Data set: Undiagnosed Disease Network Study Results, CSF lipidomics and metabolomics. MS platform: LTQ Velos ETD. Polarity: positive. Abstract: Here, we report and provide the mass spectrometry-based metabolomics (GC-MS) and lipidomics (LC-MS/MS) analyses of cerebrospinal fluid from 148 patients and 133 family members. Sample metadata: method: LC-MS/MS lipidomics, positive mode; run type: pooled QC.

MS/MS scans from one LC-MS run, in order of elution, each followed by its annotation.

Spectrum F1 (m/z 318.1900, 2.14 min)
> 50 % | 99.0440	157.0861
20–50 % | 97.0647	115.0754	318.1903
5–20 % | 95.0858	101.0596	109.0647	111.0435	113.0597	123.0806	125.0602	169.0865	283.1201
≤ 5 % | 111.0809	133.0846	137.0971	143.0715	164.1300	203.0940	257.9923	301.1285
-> C15H28NO6+; most likely C15H24O6 as [M+NH4]+. No structure assigned. Estimated probability 0.93.

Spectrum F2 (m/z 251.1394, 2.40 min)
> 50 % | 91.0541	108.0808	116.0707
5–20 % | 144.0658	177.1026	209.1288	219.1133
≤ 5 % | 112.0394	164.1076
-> Neutral formula C13H18N2O3 ([M+H]+); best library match Lacosamide, SMILES COCC(NC(C)=O)C(=O)NCc1ccccc1. No standard was run, so an isomer is possible.

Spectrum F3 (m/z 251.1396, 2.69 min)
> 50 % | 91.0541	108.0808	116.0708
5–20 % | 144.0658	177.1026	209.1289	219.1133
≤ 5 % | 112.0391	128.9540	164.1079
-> [M+H]+ of Lacosamide (C13H18N2O3); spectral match. COCC(NC(C)=O)C(=O)NCc1ccccc1

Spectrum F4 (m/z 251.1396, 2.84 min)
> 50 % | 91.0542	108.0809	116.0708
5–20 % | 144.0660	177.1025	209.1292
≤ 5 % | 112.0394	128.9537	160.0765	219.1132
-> Putatively Lacosamide (C13H18N2O3, [M+H]+): N(C(C)=O)C(COC)C(=O)NCc1ccccc1

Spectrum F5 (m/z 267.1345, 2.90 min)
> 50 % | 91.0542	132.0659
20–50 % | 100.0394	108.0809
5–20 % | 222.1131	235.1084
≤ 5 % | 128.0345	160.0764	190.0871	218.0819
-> C13H19N2O4+; most likely C13H18N2O4 as [M+H]+. No structure assigned. Estimated probability 0.99.
